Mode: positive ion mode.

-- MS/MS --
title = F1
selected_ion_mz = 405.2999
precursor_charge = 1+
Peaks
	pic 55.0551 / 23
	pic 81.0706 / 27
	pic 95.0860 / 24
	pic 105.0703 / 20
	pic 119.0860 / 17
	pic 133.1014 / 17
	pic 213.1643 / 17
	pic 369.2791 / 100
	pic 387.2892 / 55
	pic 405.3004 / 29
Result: The ion is C25H41O4+. Class: Steroids and steroid derivatives. (p = 1.00). Retention 546 s.
Peak formulas, by exact mass: 55.0551 = C4H7+ | 81.0706 = C6H9+ | 95.0860 = C7H11+ | 105.0703 = C8H9+ | 119.0860 = C9H11+ | 133.1014 = C10H13+ | 213.1643 = C16H21+ loss of C9H20O4 | 369.2791 = C25H37O2+ loss of 2 H2O | 405.3004 = precursor

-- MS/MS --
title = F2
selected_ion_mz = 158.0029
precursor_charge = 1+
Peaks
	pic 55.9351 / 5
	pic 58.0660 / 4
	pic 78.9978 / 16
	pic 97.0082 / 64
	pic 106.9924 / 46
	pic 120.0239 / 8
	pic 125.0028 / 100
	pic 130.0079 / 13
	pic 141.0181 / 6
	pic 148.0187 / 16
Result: No annotation. Retention 559 s.

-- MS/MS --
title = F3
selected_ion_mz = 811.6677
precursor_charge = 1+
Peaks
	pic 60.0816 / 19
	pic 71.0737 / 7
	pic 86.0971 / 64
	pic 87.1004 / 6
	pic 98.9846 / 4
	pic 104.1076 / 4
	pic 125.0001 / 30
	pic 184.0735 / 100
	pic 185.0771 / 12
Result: Level 3: SM 42:3;O2 | C47H91N2O6P | [M+H]+. Retention 817 s.
Peak formulas, by exact mass: 60.0816 = C3H10N+ | 86.0971 = C5H12N+ | 98.9846 = H4O4P+ | 125.0001 = C2H6O4P+ | 184.0735 = C5H15NO4P+

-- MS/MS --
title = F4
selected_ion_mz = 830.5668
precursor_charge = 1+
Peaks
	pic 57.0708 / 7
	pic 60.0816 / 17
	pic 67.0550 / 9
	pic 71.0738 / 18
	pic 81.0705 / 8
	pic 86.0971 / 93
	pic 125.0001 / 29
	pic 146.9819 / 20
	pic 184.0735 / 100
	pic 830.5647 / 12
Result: The ion is C46H82NNaO8P+. Class: Glycerophospholipids. (p = 0.92). Retention 818 s.
Peak formulas, by exact mass: 57.0708 = C4H9+ | 60.0816 = C3H10N+ | 67.0550 = C5H7+ | 81.0705 = C6H9+ | 86.0971 = C5H12N+ | 146.9819 = C2H5NaO4P+ | 830.5647 = precursor

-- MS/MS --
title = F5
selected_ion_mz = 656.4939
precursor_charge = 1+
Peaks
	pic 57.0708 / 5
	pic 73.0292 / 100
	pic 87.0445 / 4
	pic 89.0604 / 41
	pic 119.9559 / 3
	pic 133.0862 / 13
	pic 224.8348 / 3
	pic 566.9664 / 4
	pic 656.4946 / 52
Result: Ion C33H70NO11+, likely [M+NH4]+ of C33H66O11; structure open. (p = 0.91). Retention 862 s.
Possible structures for C33H66O11 [M+NH4]+ (probability): CCCCCCCCCCCCCOCCOCCOCCOCCOCCOCCOCCOCCOCCC(=O)OC: 5% | CCCCCCCCCCCCCOCCOCCOCCOCCOCCOCCOCCOCCOCCOC(C)=O: 5% | CCCCCCCCCCOCCOCCOCCOCCOCCOCCOCCOCCOCCC(=O)OC(C)(C)C: 3% | not listed: 87%
Peak formulas, by exact mass: 57.0708 = C4H9+ | 73.0292 = C3H5O2+ | 89.0604 = C4H9O2+ | 133.0862 = C6H13O3+ | 656.4946 = precursor

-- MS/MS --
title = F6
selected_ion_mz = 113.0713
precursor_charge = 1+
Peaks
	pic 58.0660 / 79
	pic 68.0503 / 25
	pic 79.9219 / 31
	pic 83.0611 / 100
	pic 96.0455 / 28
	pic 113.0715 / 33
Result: The ion is C5H9N2O+. (p = 0.93). Retention 864 s.
Peak formulas, by exact mass: 58.0660 = C3H8N+ loss of C2HNO | 68.0503 = C4H6N+ loss of CH3NO | 83.0611 = C4H7N2+ loss of CH2O | 96.0455 = C5H6NO+ loss of NH3 | 113.0715 = precursor

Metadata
Organism or sample type: Mus musculus
MS platform: Q Exactive
Preparation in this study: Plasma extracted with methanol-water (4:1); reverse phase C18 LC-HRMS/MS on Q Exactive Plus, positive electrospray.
Run details: method: C18 positive, Q Exactive Plus; strain: C57Bl/6j; extract: methanol-water (4:1); health: healthy; treatment: control diet; material: blood plasma
Title: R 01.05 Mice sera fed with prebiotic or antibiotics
Tags: C57Bl/6, Mice, plasma
